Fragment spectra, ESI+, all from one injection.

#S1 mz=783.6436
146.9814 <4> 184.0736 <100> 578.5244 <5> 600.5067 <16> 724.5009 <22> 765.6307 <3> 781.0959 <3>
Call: Likely formula C45H87N2O6P ([M+H]+, ion C45H88N2O6P+). It comes off at 6.8 min.
Annotated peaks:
- 600.5067 C35H71NO4P+ (loss of C10H17NO2)
- 578.5244 C33H73NO4P+

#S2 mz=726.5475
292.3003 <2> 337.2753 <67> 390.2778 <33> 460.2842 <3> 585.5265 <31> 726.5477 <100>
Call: [M+H]+ of PE O-36:4, C41H76NO7P. It comes off at 6.8 min.
Annotated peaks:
- 726.5477 precursor
- 585.5265 C39H69O3+ (loss of C2H8NO4P)

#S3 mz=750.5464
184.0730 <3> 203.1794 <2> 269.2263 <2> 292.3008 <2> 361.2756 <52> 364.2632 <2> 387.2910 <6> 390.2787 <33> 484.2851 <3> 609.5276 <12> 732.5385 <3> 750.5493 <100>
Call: The ion is C43H77NO7P+. It comes off at 6.8 min.
Annotated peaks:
- 750.5493 precursor
- 609.5276 C41H69O3+ (loss of C2H8NO4P)
- 484.2851 C25H43NO6P+
- 203.1794 C15H23+
- 184.0730 C5H15NO4P+

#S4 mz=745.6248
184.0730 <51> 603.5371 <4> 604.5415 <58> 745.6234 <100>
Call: Level 3: SM 37:1;O2 | C42H85N2O6P | [M+H]+. It comes off at 6.9 min.
Annotated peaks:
- 745.6234 precursor
- 604.5415 C35H75NO4P+ (loss of C7H11NO2)
- 184.0730 C5H15NO4P+

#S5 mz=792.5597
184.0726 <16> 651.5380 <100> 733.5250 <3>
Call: The ion is C45H79NO8P+. Class: Glycerophospholipids. It comes off at 6.9 min.
Annotated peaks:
- 651.5380 C43H71O4+ (loss of C2H8NO4P)
- 184.0726 C5H15NO4P+

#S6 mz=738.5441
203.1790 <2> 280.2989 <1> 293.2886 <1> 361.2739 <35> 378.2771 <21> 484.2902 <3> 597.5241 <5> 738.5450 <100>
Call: Likely formula C42H76NO7P ([M+H]+, ion C42H77NO7P+). It comes off at 7.1 min.
Annotated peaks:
- 738.5450 precursor
- 597.5241 C40H69O3+ (loss of C2H8NO4P)
- 361.2739 C23H37O3+
- 203.1790 C15H23+

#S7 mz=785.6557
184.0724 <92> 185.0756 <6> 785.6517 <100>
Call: Level 3: SM 40:2;O2 | C45H89N2O6P | [M+H]+. Sum composition; the individual chains are not resolved. It comes off at 7.1 min.
Annotated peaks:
- 785.6517 precursor
- 184.0724 C5H15NO4P+

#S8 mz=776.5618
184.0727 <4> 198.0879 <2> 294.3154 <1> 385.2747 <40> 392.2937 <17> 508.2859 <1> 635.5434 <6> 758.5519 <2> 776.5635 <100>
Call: The ion is C45H79NO7P+. It comes off at 7.2 min.
Annotated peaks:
- 776.5635 precursor
- 758.5519 C45H77NO6P+ (loss of H2O)
- 635.5434 C43H71O3+ (loss of C2H8NO4P)
- 385.2747 C25H37O3+
- 198.0879 C6H17NO4P+
- 184.0727 C5H15NO4P+

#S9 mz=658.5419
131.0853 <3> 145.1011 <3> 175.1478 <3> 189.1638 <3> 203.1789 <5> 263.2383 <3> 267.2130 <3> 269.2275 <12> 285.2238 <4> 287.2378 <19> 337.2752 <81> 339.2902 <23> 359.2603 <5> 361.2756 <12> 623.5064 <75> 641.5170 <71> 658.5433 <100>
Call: The ion is C41H72NO5+. It comes off at 7.3 min.
Annotated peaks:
- 658.5433 precursor
- 641.5170 C41H69O5+ (loss of NH3)
- 623.5064 C41H67O4+ (loss of H2O + NH3)
- 339.2902 C21H39O3+
- 287.2378 C20H31O+
- 269.2275 C20H29+
- 203.1789 C15H23+

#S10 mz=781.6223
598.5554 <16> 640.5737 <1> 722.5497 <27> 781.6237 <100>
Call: Likely formula C43H87N2O6P ([M+Na]+, ion C43H87N2NaO6P+). It comes off at 7.3 min.
Annotated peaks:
- 781.6237 precursor
- 722.5497 C40H78NNaO6P+ (loss of C3H9N)

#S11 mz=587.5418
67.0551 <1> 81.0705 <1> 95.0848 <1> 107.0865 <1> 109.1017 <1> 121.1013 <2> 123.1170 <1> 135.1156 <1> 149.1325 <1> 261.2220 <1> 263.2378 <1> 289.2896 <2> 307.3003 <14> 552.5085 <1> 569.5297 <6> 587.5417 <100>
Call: Level 4: C39H70O3 | [M+H]+. It comes off at 7.4 min.
Annotated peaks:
- 587.5417 precursor
- 569.5297 C39H69O2+ (loss of H2O)
- 307.3003 C21H39O+
- 289.2896 C21H37+
- 263.2378 C18H31O+
- 261.2220 C18H29O+
- 149.1325 C11H17+
- 135.1156 C10H15+
- 121.1013 C9H13+
- 109.1017 C8H13+
- 107.0865 C8H11+
- 95.0848 C7H11+
- 81.0705 C6H9+
- 67.0551 C5H7+

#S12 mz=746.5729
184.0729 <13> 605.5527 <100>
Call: The ion is C41H81NO8P+. It comes off at 7.5 min.
Annotated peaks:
- 605.5527 C39H73O4+ (loss of C2H8NO4P)
- 184.0729 C5H15NO4P+

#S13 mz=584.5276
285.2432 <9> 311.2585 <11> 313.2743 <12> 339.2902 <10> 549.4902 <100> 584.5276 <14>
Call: Likely formula C35H66O5 ([M+NH4]+, ion C35H70NO5+). Class: Glycerolipids. It comes off at 7.5 min.
Annotated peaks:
- 584.5276 precursor
- 549.4902 C35H65O4+ (loss of H2O + NH3)
- 339.2902 C21H39O3+
- 313.2743 C19H37O3+
- 311.2585 C19H35O3+
- 285.2432 C17H33O3+

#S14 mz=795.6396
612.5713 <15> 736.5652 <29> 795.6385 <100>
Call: Likely formula C44H89N2O6P ([M+Na]+, ion C44H89N2NaO6P+). It comes off at 7.6 min.
Annotated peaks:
- 795.6385 precursor
- 736.5652 C41H80NNaO6P+ (loss of C3H9N)

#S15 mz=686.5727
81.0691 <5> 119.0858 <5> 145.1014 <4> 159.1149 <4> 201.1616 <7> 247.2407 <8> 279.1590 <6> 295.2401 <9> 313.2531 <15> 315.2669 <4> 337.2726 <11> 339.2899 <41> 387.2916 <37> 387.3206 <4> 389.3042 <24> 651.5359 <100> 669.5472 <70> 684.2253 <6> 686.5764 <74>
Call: [M+NH4]+ of DG 40:6, C43H72O5 (rule-based lipid annotation). It comes off at 7.7 min.
Annotated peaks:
- 686.5764 precursor
- 669.5472 C43H73O5+ (loss of NH3)
- 651.5359 C43H71O4+ (loss of H2O + NH3)
- 389.3042 C25H41O3+
- 387.2916 C25H39O3+
- 339.2899 C21H39O3+
- 337.2726 C21H37O3+
- 315.2669 C22H35O+
- 313.2531 C22H33O+
- 295.2401 C22H31+
- 279.1590 C16H23O4+
- 247.2407 C18H31+
- 201.1616 C15H21+
- 145.1014 C11H13+
- 119.0858 C9H11+
- 81.0691 C6H9+

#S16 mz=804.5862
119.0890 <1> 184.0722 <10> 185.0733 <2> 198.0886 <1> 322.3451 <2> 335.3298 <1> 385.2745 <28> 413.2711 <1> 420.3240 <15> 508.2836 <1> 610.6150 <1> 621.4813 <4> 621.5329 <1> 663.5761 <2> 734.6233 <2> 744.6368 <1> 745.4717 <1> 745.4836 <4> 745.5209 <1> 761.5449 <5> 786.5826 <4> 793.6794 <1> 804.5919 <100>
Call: The ion is C47H83NO7P+. It comes off at 7.8 min.
Annotated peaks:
- 804.5919 precursor
- 786.5826 C47H81NO6P+ (loss of H2O)
- 761.5449 C45H78O7P+ (loss of C2H5N)
- 385.2745 C25H37O3+
- 335.3298 C23H43O+
- 322.3451 C22H44N+
- 184.0722 C5H15NO4P+

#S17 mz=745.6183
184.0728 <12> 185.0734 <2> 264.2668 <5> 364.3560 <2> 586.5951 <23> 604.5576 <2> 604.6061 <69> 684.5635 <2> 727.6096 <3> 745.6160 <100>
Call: The ion is C42H86N2O6P+. It comes off at 7.8 min.
Annotated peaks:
- 745.6160 precursor
- 727.6096 C42H84N2O5P+ (loss of H2O)
- 586.5951 C40H76NO+ (loss of C2H10NO5P)
- 264.2668 C18H34N+
- 184.0728 C5H15NO4P+

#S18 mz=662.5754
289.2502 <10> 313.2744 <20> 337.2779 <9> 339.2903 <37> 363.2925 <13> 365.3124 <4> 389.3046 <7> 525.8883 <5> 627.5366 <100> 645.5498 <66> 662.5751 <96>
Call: DG 38:4, C41H72O5, [M+NH4]+; diacylglycerol by its class-specific fragments. Sum composition; the individual chains are not resolved. It comes off at 7.9 min.
Annotated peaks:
- 662.5751 precursor
- 645.5498 C41H73O5+ (loss of NH3)
- 627.5366 C41H71O4+ (loss of H2O + NH3)
- 389.3046 C25H41O3+
- 339.2903 C21H39O3+
- 313.2744 C19H37O3+
- 289.2502 C20H33O+

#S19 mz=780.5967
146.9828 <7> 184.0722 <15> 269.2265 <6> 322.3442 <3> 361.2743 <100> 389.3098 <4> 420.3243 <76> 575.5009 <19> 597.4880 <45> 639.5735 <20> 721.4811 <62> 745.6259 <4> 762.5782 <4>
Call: The ion is C45H83NO7P+. It comes off at 7.9 min.
Annotated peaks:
- 762.5782 C45H81NO6P+ (loss of H2O)
- 639.5735 C43H75O3+ (loss of C2H8NO4P)
- 575.5009 C37H67O4+
- 361.2743 C23H37O3+
- 269.2265 C20H29+
- 184.0722 C5H15NO4P+
- 146.9828 C4H4O4P+

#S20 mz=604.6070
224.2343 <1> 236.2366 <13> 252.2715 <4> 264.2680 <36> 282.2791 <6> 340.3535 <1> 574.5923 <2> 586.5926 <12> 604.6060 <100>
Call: The ion is C40H78NO2+. It comes off at 7.9 min.
Annotated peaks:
- 604.6060 precursor
- 586.5926 C40H76NO+ (loss of H2O)
- 574.5923 C39H76NO+ (loss of CH2O)
- 282.2791 C18H36NO+
- 264.2680 C18H34N+
- 236.2366 C16H30N+

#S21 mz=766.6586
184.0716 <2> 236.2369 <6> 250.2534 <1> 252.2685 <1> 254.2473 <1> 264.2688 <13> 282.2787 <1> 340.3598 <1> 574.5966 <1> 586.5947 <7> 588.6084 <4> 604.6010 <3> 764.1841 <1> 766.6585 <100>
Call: Likely formula C46H89NO8 ([M+H-H2O]+, ion C46H88NO7+). It comes off at 7.9 min.
Annotated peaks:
- 766.6585 precursor
- 604.6010 C40H78NO2+ (loss of C6H10O5)
- 588.6084 C40H78NO+ (loss of C6H10O6)
- 586.5947 C40H76NO+ (loss of C6H12O6)
- 340.3598 C22H46NO+
- 282.2787 C18H36NO+
- 264.2688 C18H34N+
- 254.2473 C16H32NO+
- 252.2685 C17H34N+
- 250.2534 C17H32N+
- 236.2369 C16H30N+

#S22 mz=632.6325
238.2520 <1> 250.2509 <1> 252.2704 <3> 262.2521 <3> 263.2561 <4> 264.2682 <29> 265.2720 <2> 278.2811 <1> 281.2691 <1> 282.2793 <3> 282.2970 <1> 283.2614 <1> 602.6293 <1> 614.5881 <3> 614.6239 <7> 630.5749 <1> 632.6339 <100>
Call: Likely formula C42H83NO3 ([M+H-H2O]+, ion C42H82NO2+). Class: Sphingolipids. It comes off at 8.0 min.
Annotated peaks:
- 632.6339 precursor
- 614.6239 C42H80NO+ (loss of H2O)
- 283.2614 C18H35O2+
- 282.2793 C18H36NO+
- 264.2682 C18H34N+
- 262.2521 C18H32N+
- 252.2704 C17H34N+
- 250.2509 C17H32N+
- 238.2520 C16H32N+

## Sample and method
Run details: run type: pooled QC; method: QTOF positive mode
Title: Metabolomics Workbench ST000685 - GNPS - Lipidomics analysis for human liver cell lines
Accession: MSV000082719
